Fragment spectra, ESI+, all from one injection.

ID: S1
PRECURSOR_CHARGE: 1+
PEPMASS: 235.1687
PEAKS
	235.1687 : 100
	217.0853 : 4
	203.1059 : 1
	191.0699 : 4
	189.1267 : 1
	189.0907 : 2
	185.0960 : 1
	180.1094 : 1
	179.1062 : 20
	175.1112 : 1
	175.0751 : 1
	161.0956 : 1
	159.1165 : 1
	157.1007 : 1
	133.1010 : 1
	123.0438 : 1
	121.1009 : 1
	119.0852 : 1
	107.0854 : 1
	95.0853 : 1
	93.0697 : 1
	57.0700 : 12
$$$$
Likely formula C15H22O2 ([M+H]+, ion C15H23O2+). Estimated probability 0.96. Retention 399 s.
Assigned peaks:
57.0700 C4H9+
93.0697 C7H9+
107.0854 C8H11+
123.0438 C7H7O2+
157.1007 C12H13+ (C3H10O2 lost)
159.1165 C12H15+ (C3H8O2 lost)
161.0956 C11H13O+ (C4H10O lost)
175.1112 C12H15O+ (C3H8O lost)
179.1062 C11H15O2+ (C4H8 lost)
235.1687 precursor
Possible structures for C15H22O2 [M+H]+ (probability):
0.38 3,5-Ditert-butyl-4-hydroxybenzaldehyde, CC(C)(C)c1cc(C=O)cc(C(C)(C)C)c1O
0.19 3,5-Di-tert-butylsalicylaldehyde, CC(C)(C)c1cc(C=O)c(O)c(C(C)(C)C)c1
0.04 3,5-Di-tert-butylbenzoic acid, CC(C)(C)c1cc(C(=O)O)cc(C(C)(C)C)c1
0.39 something else

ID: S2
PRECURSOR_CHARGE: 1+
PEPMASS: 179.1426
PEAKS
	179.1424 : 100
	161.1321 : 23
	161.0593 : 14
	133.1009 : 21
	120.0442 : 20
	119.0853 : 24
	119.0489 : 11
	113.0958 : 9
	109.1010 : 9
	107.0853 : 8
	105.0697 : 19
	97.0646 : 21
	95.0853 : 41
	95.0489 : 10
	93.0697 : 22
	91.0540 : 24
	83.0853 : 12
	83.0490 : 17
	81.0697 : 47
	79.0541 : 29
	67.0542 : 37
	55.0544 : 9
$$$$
Ion formula C12H19O+; adduct and structure open. Estimated probability 0.99. Retention 402 s.
Assigned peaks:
55.0544 C4H7+
67.0542 C5H7+
79.0541 C6H7+
81.0697 C6H9+ (C6H10O lost)
83.0490 C5H7O+ (C7H12 lost)
83.0853 C6H11+ (C6H8O lost)
91.0540 C7H7+ (C5H12O lost)
93.0697 C7H9+ (C5H10O lost)
95.0489 C6H7O+ (C6H12 lost)
95.0853 C7H11+ (C5H8O lost)
97.0646 C6H9O+ (C6H10 lost)
105.0697 C8H9+ (C4H10O lost)
107.0853 C8H11+ (C4H8O lost)
109.1010 C8H13+ (C4H6O lost)
113.0958 C7H13O+ (C5H6 lost)
119.0853 C9H11+ (C3H8O lost)
133.1009 C10H13+ (C2H6O lost)
161.1321 C12H17+ (H2O lost)
179.1424 precursor

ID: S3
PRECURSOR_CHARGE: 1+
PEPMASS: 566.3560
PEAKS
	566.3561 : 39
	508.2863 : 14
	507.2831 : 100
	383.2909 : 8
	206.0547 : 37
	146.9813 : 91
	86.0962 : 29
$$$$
Ion formula C29H54NNaO6P+; adduct and structure open. This ion alone may not settle the call. Estimated probability 0.94. Retention 400 s.
Assigned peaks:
86.0962 C5H12N+
146.9813 C2H5NaO4P+
206.0547 C5H14NNaO4P+
507.2831 C26H45NaO6P+ (C3H9N lost)
566.3561 precursor

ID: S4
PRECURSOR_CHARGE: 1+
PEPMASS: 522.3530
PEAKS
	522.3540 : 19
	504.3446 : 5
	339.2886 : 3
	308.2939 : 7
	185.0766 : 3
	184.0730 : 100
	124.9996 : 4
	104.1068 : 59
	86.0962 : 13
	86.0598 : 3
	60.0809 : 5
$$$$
Lipid: LPC 18:1 (C26H52NO7P, [M+H]+). Retention 402 s.
Assigned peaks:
60.0809 C3H10N+
86.0962 C5H12N+
104.1068 C5H14NO+
124.9996 C2H6O4P+
184.0730 C5H15NO4P+
308.2939 C20H38NO+
504.3446 C26H51NO6P+ (H2O lost)
522.3540 precursor

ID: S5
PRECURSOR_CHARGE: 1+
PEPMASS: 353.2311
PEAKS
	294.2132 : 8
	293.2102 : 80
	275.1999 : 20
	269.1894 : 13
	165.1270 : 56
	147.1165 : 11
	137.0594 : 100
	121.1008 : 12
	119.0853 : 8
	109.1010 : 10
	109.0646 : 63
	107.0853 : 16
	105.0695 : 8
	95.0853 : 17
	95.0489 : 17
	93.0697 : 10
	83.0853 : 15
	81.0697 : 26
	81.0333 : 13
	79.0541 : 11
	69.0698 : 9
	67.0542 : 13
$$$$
Likely formula C20H32O5 ([M+H]+, ion C20H33O5+). Estimated probability 0.84. Retention 403 s.
Assigned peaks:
67.0542 C5H7+
69.0698 C5H9+
79.0541 C6H7+
81.0333 C5H5O+
81.0697 C6H9+
83.0853 C6H11+
93.0697 C7H9+
95.0489 C6H7O+
95.0853 C7H11+
105.0695 C8H9+
107.0853 C8H11+
109.0646 C7H9O+
109.1010 C8H13+
119.0853 C9H11+
121.1008 C9H13+
137.0594 C8H9O2+
147.1165 C11H15+
165.1270 C11H17O+
269.1894 C19H25O+ (CH8O4 lost)
275.1999 C18H27O2+ (C2H6O3 lost)
293.2102 C18H29O3+ (C2H4O2 lost)

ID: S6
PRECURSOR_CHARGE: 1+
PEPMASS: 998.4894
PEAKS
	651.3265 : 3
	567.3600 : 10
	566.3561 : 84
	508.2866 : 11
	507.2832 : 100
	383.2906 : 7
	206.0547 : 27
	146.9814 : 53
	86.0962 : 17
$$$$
Unknown. Retention 400 s.

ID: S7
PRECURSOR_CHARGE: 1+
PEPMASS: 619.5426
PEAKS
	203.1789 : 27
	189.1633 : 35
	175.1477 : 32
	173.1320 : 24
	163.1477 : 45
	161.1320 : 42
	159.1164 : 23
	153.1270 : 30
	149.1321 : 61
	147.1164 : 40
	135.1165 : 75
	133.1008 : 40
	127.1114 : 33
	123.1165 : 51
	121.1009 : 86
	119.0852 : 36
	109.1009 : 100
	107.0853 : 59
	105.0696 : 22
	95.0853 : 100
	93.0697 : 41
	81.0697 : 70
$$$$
Level 4: C43H71O2+. Retention 407 s.
Assigned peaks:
81.0697 C6H9+
93.0697 C7H9+
95.0853 C7H11+
105.0696 C8H9+
107.0853 C8H11+
109.1009 C8H13+
119.0852 C9H11+
121.1009 C9H13+
123.1165 C9H15+
127.1114 C8H15O+
133.1008 C10H13+
135.1165 C10H15+
147.1164 C11H15+
149.1321 C11H17+
153.1270 C10H17O+
159.1164 C12H15+
161.1320 C12H17+
163.1477 C12H19+
173.1320 C13H17+
175.1477 C13H19+
189.1633 C14H21+
203.1789 C15H23+

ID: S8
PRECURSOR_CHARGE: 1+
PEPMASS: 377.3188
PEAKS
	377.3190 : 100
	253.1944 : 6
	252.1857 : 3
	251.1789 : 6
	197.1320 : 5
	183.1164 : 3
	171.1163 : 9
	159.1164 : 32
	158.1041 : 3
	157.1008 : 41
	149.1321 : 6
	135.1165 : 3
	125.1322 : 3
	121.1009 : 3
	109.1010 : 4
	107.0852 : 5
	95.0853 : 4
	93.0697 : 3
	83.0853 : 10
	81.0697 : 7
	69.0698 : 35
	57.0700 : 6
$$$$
Ion formula C28H41+; adduct and structure open. Estimated probability 0.99. Retention 406 s.
Assigned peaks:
57.0700 C4H9+
69.0698 C5H9+
81.0697 C6H9+
83.0853 C6H11+
93.0697 C7H9+
95.0853 C7H11+
107.0852 C8H11+
109.1010 C8H13+
121.1009 C9H13+
125.1322 C9H17+
135.1165 C10H15+
149.1321 C11H17+
157.1008 C12H13+
159.1164 C12H15+
171.1163 C13H15+
183.1164 C14H15+
197.1320 C15H17+
251.1789 C19H23+
253.1944 C19H25+
377.3190 precursor
Possible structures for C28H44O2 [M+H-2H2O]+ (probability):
0.06 CC1=C(C=CC2=CCCC3(C)C2CCC3C(C)C=CC(C)C(C)C)CC(O)CC1O
0.05 CC(C)C(C)C=CC(C)C1CCC2C3=C(CCC21C)C1(C)CCC(O)CC1(O)C=C3 (in silico)
0.89 something else

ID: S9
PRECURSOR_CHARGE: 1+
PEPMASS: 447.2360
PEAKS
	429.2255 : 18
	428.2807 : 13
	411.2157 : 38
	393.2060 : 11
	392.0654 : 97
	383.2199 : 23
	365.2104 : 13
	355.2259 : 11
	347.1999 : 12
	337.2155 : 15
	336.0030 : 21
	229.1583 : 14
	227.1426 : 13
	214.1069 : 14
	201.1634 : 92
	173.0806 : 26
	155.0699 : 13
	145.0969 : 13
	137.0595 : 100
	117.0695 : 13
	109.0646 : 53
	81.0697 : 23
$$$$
Ion formula C25H35O7+; adduct and structure open. Estimated probability 0.98. Retention 401 s.
Assigned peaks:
81.0697 C6H9+
109.0646 C7H9O+
117.0695 C9H9+
137.0595 C8H9O2+
155.0699 C8H11O3+
173.0806 C8H13O4+
201.1634 C15H21+
227.1426 C16H19O+
229.1583 C16H21O+
337.2155 C23H29O2+
347.1999 C24H27O2+
355.2259 C23H31O3+ (C2H4O4 lost)
365.2104 C24H29O3+ (CH6O4 lost)
383.2199 C24H31O4+ (CH2O2 + H2O lost)
393.2060 C25H29O4+ (3 H2O lost)
411.2157 C25H31O5+ (2 H2O lost)
429.2255 C25H33O6+ (H2O lost)

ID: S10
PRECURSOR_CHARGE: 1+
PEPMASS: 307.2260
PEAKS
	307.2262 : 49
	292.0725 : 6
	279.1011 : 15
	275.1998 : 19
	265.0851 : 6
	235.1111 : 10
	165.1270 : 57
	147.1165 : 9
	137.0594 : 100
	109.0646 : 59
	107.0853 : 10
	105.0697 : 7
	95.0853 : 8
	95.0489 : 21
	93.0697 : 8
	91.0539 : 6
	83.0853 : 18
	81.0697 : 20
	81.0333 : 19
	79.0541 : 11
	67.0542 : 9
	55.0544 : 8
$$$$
Ion formula C19H31O3+; adduct and structure open. Estimated probability 1.00. Retention 402 s.
Assigned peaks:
55.0544 C4H7+
67.0542 C5H7+
79.0541 C6H7+
81.0333 C5H5O+
81.0697 C6H9+
83.0853 C6H11+
91.0539 C7H7+
93.0697 C7H9+
95.0489 C6H7O+
95.0853 C7H11+
105.0697 C8H9+
107.0853 C8H11+
109.0646 C7H9O+
137.0594 C8H9O2+
147.1165 C11H15+
165.1270 C11H17O+
275.1998 C18H27O2+ (CH4O lost)
307.2262 precursor

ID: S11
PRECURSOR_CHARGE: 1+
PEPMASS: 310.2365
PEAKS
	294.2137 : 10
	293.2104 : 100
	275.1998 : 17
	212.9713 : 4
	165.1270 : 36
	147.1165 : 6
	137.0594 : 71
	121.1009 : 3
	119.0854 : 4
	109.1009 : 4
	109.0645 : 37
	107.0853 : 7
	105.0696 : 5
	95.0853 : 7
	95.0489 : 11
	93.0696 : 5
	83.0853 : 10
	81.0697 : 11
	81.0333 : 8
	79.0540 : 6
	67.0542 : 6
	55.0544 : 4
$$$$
Ion formula C18H32NO3+; adduct and structure open. Estimated probability 0.99. Retention 400 s.
Assigned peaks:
67.0542 C5H7+
79.0540 C6H7+
81.0333 C5H5O+
81.0697 C6H9+
83.0853 C6H11+
93.0696 C7H9+
95.0489 C6H7O+
95.0853 C7H11+
105.0696 C8H9+
107.0853 C8H11+
109.0645 C7H9O+
137.0594 C8H9O2+
147.1165 C11H15+
165.1270 C11H17O+
275.1998 C18H27O2+ (H2O + NH3 lost)
293.2104 C18H29O3+ (NH3 lost)

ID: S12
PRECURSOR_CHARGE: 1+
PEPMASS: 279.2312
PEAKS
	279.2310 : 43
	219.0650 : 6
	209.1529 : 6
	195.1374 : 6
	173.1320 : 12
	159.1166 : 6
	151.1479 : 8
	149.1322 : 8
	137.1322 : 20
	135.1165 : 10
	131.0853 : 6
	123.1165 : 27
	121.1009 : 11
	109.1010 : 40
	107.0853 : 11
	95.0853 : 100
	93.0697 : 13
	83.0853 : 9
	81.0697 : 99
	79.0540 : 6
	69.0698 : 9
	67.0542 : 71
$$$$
Ion formula C18H31O2+; adduct and structure open. Estimated probability 1.00. Retention 399 s.
Assigned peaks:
67.0542 C5H7+
69.0698 C5H9+
79.0540 C6H7+
81.0697 C6H9+
83.0853 C6H11+
93.0697 C7H9+
95.0853 C7H11+
107.0853 C8H11+
109.1010 C8H13+
121.1009 C9H13+
123.1165 C9H15+
131.0853 C10H11+
135.1165 C10H15+
137.1322 C10H17+
149.1322 C11H17+
151.1479 C11H19+
195.1374 C12H19O2+ (C6H12 lost)
209.1529 C13H21O2+ (C5H10 lost)
279.2310 precursor

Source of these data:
Acquired on: Q Exactive
Run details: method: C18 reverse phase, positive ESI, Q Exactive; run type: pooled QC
Study: Chemical and Genetic Fungal Diversity
